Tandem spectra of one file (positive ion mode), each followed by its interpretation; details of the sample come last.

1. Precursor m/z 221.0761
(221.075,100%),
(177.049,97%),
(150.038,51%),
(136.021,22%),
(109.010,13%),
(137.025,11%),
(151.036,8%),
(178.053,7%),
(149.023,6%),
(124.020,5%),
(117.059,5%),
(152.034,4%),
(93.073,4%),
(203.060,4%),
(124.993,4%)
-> Neutral formula C11H12N2OS ([M+H]+); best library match 2-(4-Morpholinyl)benzothiazole, SMILES c1ccc2sc(N3CCOCC3)nc2c1. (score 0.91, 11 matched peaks). Elutes at 315 s.
Assigned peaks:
221.075 C11H13N2OS+ precursor
177.049 C9H9N2S+ loss of C2H4O
150.038 C8H8NS+ loss of C3H5NO

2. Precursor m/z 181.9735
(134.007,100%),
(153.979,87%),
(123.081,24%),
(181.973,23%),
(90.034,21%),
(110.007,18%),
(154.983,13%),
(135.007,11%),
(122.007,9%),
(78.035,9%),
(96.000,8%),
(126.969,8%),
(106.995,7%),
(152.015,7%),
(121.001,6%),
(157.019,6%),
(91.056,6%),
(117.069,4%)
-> Ion formula C7H4NOS2+; adduct and structure open. Possibly formed in the source. Elutes at 326 s.
Assigned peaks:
181.973 C7H4NOS2+ precursor
153.979 C6H4NS2+ loss of CO
134.007 C7H4NS+ loss of OS
122.007 C6H4NS+ loss of COS
110.007 C5H4NS+ loss of C2OS
90.034 C6H4N+ loss of COS2
78.035 C5H4N+

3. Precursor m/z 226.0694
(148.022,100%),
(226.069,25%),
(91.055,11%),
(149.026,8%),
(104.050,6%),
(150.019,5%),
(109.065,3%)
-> Likely formula C14H11NS ([M+H]+, ion C14H12NS+). Elutes at 388 s.
Candidates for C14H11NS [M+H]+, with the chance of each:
2-benzyl-1,3-benzothiazole, c1ccc(Cc2nc3ccccc3s2)cc1 46%
something else 54%
Assigned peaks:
226.069 C14H12NS+ precursor
148.022 C8H6NS+ loss of C6H6
104.050 C7H6N+
91.055 C7H7+

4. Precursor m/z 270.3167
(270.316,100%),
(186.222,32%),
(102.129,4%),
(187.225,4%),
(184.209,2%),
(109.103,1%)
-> Ion formula C18H40N+; adduct and structure open. Possibly formed in the source. Elutes at 404 s.
Assigned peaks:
270.316 C18H40N+ precursor
186.222 C12H28N+ loss of C6H12
102.129 C6H16N+

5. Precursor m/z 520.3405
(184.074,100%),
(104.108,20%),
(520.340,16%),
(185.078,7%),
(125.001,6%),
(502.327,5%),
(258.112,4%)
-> LPC 18:2, C26H50NO7P, [M+H]+; lysophosphatidylcholine by its class-specific fragments. The chain is known only by its carbons and double bonds. Elutes at 408 s.
Assigned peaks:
520.340 C26H51NO7P+ precursor
184.074 C5H15NO4P+
125.001 C2H6O4P+
104.108 C5H14NO+

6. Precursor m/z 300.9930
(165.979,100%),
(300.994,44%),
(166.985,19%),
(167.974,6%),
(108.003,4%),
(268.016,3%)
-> Likely formula C14H8N2S3 ([M+H]+, ion C14H9N2S3+). Elutes at 439 s.
Candidates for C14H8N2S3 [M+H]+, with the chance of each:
2-(1,3-benzothiazol-2-ylsulfanyl)-1,3-benzothiazole, c1ccc2sc(Sc3nc4ccccc4s3)nc2c1 35%
1-isothiocyanato-4-(4-isothiocyanatophenyl)sulfanylbenzene, S=C=Nc1ccc(Sc2ccc(N=C=S)cc2)cc1 6%
something else 59%
Assigned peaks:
300.994 C14H9N2S3+ precursor
165.979 C7H4NS2+

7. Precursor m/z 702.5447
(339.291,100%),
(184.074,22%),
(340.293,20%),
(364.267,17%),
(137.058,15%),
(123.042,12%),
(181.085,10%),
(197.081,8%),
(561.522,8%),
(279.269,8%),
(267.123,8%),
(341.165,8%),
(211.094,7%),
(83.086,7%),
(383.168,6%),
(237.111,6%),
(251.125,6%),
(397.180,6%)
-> Ion formula C39H77NO7P+; adduct and structure open. Class: Glycerophospholipids. Elutes at 488 s.
Assigned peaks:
364.267 C25H34NO+
339.291 C21H39O3+
279.269 C19H35O+
184.074 C5H15NO4P+
83.086 C6H11+

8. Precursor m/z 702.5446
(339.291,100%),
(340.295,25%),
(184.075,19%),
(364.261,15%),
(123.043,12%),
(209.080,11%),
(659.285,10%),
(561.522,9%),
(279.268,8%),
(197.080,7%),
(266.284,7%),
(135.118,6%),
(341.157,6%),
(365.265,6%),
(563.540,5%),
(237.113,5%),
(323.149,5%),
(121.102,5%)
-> Ion formula C39H77NO7P+; adduct and structure open. Elutes at 522 s.
Assigned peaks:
563.540 C37H71O3+
339.291 C21H39O3+
184.075 C5H15NO4P+
135.118 C10H15+
121.102 C9H13+

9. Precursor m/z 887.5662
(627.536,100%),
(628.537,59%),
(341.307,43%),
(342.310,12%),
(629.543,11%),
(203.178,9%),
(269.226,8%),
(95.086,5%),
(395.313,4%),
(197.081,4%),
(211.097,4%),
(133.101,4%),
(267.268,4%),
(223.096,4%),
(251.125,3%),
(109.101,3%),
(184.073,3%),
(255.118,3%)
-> Likely formula C47H83O13P ([M+H]+, ion C47H84O13P+). Elutes at 526 s.
Assigned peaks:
627.536 C41H71O4+
341.307 C21H41O3+
95.086 C7H11+

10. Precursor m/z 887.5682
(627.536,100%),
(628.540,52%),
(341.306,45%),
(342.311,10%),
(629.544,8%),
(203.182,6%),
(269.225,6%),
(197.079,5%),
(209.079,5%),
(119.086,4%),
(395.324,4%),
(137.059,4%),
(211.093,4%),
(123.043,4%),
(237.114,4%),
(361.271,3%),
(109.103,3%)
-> Likely formula C47H83O13P ([M+H]+, ion C47H84O13P+). Elutes at 527 s.
Assigned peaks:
627.536 C41H71O4+
341.306 C21H41O3+
203.182 C15H23+
119.086 C9H11+

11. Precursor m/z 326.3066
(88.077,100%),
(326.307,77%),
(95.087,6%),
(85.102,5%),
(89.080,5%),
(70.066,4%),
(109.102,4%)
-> Ion formula C20H40NO2+; adduct and structure open. Elutes at 532 s.
Assigned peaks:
326.307 C20H40NO2+ precursor
109.102 C8H13+
95.087 C7H11+
88.077 C4H10NO+
85.102 C6H13+
70.066 C4H8N+

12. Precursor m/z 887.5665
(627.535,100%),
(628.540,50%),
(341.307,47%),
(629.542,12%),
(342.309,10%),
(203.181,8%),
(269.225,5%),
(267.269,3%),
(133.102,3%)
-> Likely formula C47H83O13P ([M+H]+, ion C47H84O13P+). Class: Glycerophospholipids. Elutes at 537 s.
Assigned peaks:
627.535 C41H71O4+
341.307 C21H41O3+
203.181 C15H23+

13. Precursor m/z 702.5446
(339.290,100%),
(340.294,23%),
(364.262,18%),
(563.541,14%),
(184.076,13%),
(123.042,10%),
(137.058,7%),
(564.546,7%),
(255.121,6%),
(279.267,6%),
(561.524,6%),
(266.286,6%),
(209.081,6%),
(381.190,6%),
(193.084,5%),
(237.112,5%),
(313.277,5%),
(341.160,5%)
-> Ion formula C39H77NO7P+; adduct and structure open. Class: Glycerophospholipids. Elutes at 552 s.
Assigned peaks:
563.541 C37H71O3+
561.524 C37H69O3+
364.262 C18H39NO4P+
339.290 C21H39O3+
313.277 C19H37O3+
266.286 C18H36N+

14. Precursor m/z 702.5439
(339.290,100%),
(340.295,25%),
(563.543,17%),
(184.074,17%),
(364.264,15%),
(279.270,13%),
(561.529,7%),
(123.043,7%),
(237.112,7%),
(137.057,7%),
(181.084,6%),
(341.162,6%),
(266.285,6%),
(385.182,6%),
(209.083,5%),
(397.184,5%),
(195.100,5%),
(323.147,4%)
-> Ion formula C39H77NO7P+; adduct and structure open. Elutes at 554 s.
Assigned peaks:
563.543 C37H71O3+
561.529 C37H69O3+
339.290 C21H39O3+
279.270 C19H35O+
266.285 C18H36N+
184.074 C5H15NO4P+

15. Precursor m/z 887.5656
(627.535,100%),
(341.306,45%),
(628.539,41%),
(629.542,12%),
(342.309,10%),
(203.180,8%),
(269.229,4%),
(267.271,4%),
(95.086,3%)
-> Likely formula C47H83O13P ([M+H]+, ion C47H84O13P+). Elutes at 568 s.
Assigned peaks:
627.535 C41H71O4+
341.306 C21H41O3+
269.229 C20H29+
203.180 C15H23+

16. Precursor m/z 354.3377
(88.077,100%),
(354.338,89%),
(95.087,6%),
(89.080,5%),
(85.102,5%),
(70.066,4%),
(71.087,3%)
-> Ion formula C22H44NO2+; adduct and structure open. Elutes at 571 s.
Assigned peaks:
354.338 C22H44NO2+ precursor
95.087 C7H11+
88.077 C4H10NO+
85.102 C6H13+
70.066 C4H8N+

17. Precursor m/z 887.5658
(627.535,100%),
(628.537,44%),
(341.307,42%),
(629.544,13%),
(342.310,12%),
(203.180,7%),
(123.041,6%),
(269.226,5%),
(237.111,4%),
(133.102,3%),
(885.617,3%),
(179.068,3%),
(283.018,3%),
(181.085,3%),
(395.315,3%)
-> Likely formula C47H83O13P ([M+H]+, ion C47H84O13P+). Elutes at 601 s.
Assigned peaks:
627.535 C41H71O4+
341.307 C21H41O3+
203.180 C15H23+

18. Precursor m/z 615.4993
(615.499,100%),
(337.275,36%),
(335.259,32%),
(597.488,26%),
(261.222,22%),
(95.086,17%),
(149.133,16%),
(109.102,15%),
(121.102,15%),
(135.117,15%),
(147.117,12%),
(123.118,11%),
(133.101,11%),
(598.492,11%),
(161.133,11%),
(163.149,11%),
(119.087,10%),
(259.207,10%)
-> Ion formula probably C39H67O5+. Elutes at 621 s.
Assigned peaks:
615.499 C39H67O5+ precursor
597.488 C39H65O4+ loss of H2O
337.275 C21H37O3+
335.259 C21H35O3+
261.222 C18H29O+
259.207 C18H27O+
163.149 C12H19+
161.133 C12H17+
149.133 C11H17+
147.117 C11H15+
135.117 C10H15+
133.101 C10H13+
123.118 C9H15+
121.102 C9H13+
119.087 C9H11+
109.102 C8H13+
95.086 C7H11+

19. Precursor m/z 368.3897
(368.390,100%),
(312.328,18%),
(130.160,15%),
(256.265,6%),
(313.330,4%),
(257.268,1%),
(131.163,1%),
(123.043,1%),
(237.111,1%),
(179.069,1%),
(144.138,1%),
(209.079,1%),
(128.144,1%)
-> Likely formula C24H49NO ([M+H]+, ion C24H50NO+). Class: Fatty Acyls. Elutes at 631 s.
Candidates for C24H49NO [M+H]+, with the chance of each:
N,N-dibutylhexadecanamide, CCCCCCCCCCCCCCCC(=O)N(CCCC)CCCC 29%
CCCCCCCCCCCCCCCC(=O)N(CC(C)C)CC(C)C (in silico) 10%
something else 61%
Assigned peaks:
368.390 C24H50NO+ precursor
312.328 C20H42NO+ loss of C4H8
256.265 C16H34NO+
130.160 C8H20N+

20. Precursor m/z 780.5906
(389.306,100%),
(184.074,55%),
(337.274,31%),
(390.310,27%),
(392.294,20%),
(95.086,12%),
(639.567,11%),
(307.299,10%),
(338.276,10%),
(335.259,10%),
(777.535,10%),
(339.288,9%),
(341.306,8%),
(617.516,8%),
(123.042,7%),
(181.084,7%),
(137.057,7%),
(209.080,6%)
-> Ion formula C45H83NO7P+; adduct and structure open. Elutes at 637 s.
Assigned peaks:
392.294 C20H43NO4P+
389.306 C25H41O3+
341.306 C21H41O3+
337.274 C21H37O3+
335.259 C21H35O3+
184.074 C5H15NO4P+
95.086 C7H11+

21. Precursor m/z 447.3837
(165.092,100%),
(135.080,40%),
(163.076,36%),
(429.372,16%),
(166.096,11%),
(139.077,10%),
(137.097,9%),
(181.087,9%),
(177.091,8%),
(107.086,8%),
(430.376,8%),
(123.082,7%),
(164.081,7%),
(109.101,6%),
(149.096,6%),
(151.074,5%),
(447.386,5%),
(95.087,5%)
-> Ion formula C29H51O3+; adduct and structure open. Class: Prenol lipids. Elutes at 648 s.
Assigned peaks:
447.386 C29H51O3+ precursor
181.087 C10H13O3+
177.091 C11H13O2+
165.092 C10H13O2+
163.076 C10H11O2+
149.096 C10H13O+
139.077 C8H11O2+
137.097 C9H13O+
135.080 C9H11O+
109.101 C8H13+
107.086 C8H11+
95.087 C7H11+

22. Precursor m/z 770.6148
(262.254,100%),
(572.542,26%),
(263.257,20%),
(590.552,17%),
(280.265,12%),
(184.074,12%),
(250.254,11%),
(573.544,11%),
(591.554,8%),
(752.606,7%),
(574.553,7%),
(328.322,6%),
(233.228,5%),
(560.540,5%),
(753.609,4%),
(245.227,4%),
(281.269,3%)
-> Likely formula C44H83NO9 ([M+H]+, ion C44H84NO9+). Class: Sphingolipids. Elutes at 652 s.
Assigned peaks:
752.606 C44H82NO8+ loss of H2O
590.552 C38H72NO3+
572.542 C38H70NO2+
560.540 C37H70NO2+
328.322 C20H42NO2+
280.265 C18H34NO+
262.254 C18H32N+
250.254 C17H32N+
245.227 C18H29+
233.228 C17H29+
184.074 C9H12O4+•

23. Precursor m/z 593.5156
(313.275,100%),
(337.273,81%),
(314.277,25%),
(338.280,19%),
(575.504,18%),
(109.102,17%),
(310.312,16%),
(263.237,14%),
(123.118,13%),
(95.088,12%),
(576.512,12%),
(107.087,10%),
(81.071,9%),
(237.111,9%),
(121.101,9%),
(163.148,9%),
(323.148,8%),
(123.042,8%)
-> Likely formula C37H68O5 ([M+H]+, ion C37H69O5+). Elutes at 659 s.
Assigned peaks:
576.512 C37H68O4+•
575.504 C37H67O4+ loss of H2O
313.275 C19H37O3+
263.237 C18H31O+
123.118 C9H15+
121.101 C9H13+
109.102 C8H13+
107.087 C8H11+
81.071 C6H9+

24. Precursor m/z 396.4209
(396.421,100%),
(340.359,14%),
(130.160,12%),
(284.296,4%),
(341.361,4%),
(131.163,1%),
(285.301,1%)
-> Likely formula C26H53NO ([M+H]+, ion C26H54NO+). Elutes at 664 s.
Candidates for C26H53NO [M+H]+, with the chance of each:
N,N-dibutyloctadecanamide, CCCCCCCCCCCCCCCCCC(=O)N(CCCC)CCCC 24%
N,N-bis(2-methylpropyl)octadecanamide, CCCCCCCCCCCCCCCCCC(=O)N(CC(C)C)CC(C)C 21%
N,N-di(butan-2-yl)octadecanamide, CCCCCCCCCCCCCCCCCC(=O)N(C(C)CC)C(C)CC 4%
something else 51%
Assigned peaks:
396.421 C26H54NO+ precursor
340.359 C22H46NO+ loss of C4H8
284.296 C18H38NO+
130.160 C8H20N+

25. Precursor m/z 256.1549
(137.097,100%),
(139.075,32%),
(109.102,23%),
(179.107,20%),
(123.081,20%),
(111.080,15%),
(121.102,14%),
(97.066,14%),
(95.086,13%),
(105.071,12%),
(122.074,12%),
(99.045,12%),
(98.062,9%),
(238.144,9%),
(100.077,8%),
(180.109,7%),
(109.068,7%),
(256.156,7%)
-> Ion formula C13H22NO4+; adduct and structure open. Elutes at 671 s.
Assigned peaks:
256.156 C13H22NO4+ precursor
238.144 C13H20NO3+ loss of H2O
179.107 C11H15O2+ loss of C2H7NO2
139.075 C8H11O2+
137.097 C9H13O+
122.074 C8H10O+•
121.102 C9H13+
109.102 C8H13+
105.071 C8H9+
100.077 C5H10NO+
99.045 C5H7O2+
97.066 C6H9O+
95.086 C7H11+

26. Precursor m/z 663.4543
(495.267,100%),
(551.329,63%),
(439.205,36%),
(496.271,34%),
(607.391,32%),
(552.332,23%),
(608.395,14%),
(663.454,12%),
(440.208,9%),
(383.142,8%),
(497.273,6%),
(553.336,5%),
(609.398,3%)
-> Putatively Tris(2,4-di-tert-butylphenyl)phosphate (C42H63O4P, [M+H]+): c1(OP(=O)(Oc2ccc(C(C)(C)C)cc2C(C)(C)C)Oc2ccc(C(C)(C)C)cc2C(C)(C)C)ccc(C(C)(C)C)cc1C(C)(C)C. Elutes at 690 s.
Assigned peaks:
663.454 C42H64O4P+ precursor
607.391 C38H56O4P+ loss of C4H8
551.329 C34H48O4P+
495.267 C30H40O4P+
439.205 C26H32O4P+
383.142 C22H24O4P+

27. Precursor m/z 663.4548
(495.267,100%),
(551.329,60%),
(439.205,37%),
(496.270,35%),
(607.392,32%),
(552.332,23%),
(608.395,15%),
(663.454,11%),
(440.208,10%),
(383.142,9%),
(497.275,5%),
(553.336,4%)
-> Level 2: Tris(2,4-di-tert-butylphenyl)phosphate | C42H63O4P | [M+H]+ | CC(C)(C)c1ccc(OP(=O)(Oc2ccc(C(C)(C)C)cc2C(C)(C)C)Oc2ccc(C(C)(C)C)cc2C(C)(C)C)c(C(C)(C)C)c1. Elutes at 693 s.
Assigned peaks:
663.454 C42H64O4P+ precursor
607.392 C38H56O4P+ loss of C4H8
551.329 C34H48O4P+
495.267 C30H40O4P+
439.205 C26H32O4P+
383.142 C22H24O4P+

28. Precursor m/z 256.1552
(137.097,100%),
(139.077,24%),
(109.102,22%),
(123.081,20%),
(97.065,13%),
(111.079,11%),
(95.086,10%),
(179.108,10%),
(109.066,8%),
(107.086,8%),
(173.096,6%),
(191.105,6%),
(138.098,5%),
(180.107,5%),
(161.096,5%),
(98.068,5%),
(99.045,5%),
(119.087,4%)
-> Ion formula C13H22NO4+; adduct and structure open. Elutes at 707 s.
Assigned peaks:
179.108 C11H15O2+ loss of C2H7NO2
161.096 C11H13O+ loss of C2H9NO3
139.077 C8H11O2+
137.097 C9H13O+
119.087 C9H11+
109.102 C8H13+
109.066 C7H9O+
107.086 C8H11+
99.045 C5H7O2+
97.065 C6H9O+
95.086 C7H11+

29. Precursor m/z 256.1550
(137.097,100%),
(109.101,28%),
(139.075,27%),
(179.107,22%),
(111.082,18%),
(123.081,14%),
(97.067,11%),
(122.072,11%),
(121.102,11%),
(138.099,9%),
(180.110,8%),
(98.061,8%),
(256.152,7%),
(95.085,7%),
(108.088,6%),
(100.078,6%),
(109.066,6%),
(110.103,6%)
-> Ion formula C13H22NO4+; adduct and structure open. Elutes at 709 s.
Assigned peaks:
179.107 C11H15O2+ loss of C2H7NO2
139.075 C8H11O2+
137.097 C9H13O+
121.102 C9H13+
111.082 C7H11O+
109.101 C8H13+
109.066 C7H9O+
98.061 C5H8NO+

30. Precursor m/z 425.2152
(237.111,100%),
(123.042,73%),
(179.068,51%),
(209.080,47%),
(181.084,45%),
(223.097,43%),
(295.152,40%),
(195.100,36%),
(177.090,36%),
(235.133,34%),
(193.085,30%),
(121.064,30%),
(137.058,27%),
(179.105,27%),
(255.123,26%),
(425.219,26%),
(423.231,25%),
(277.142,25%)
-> Likely formula C20H34O8 ([M+Na]+, ion C20H34NaO8+). Elutes at 783 s.
Assigned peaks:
425.219 C20H34NaO8+ precursor
295.152 C14H24NaO5+
277.142 C14H22NaO4+
235.133 C12H20NaO3+
195.100 C9H16NaO3+
193.085 C9H14NaO3+
181.084 C8H14NaO3+
179.105 C9H16NaO2+
179.068 C8H12NaO3+
177.090 C9H14NaO2+
121.064 C6H10NaO+

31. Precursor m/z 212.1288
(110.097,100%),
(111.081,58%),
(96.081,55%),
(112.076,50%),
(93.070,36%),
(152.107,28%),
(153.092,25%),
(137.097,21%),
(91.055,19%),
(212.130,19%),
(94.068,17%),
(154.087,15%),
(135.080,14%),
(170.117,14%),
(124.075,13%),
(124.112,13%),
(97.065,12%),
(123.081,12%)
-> Ion formula C11H18NO3+; adduct and structure open. Elutes at 787 s.
Assigned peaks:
212.130 C11H18NO3+ precursor
154.087 C8H12NO2+ loss of C3H6O
153.092 C9H13O2+ loss of C2H5NO
137.097 C9H13O+ loss of C2H5NO2
124.112 C8H14N+ loss of C3H4O3
112.076 C6H10NO+
111.081 C7H11O+
110.097 C7H12N+
97.065 C6H9O+
96.081 C6H10N+
93.070 C7H9+
91.055 C7H7+

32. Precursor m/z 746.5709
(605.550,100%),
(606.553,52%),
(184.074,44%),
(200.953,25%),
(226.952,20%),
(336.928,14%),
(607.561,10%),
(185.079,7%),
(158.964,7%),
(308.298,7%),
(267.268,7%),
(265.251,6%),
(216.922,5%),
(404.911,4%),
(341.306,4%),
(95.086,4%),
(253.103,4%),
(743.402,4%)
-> Ion formula C41H81NO8P+; adduct and structure open. Elutes at 789 s.
Assigned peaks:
605.550 C39H73O4+
341.306 C21H41O3+
308.298 C20H38NO+
267.268 C18H35O+
184.074 C5H15NO4P+
95.086 C7H11+

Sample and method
Source given for the study: food metagenome
Instrument: maXis
Preparation in this study: Ethanol extraction; C18 reversed-phase UHPLC; Bruker maXis Impact QTOF, positive polarity, LC-MS and LC-MS/MS.
Material: food
Setting: Amazon food
Food: Green fried plaintain
Method: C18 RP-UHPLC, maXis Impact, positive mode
Extract: ethanol
Project: UrbanizationGradient Foods
MassIVE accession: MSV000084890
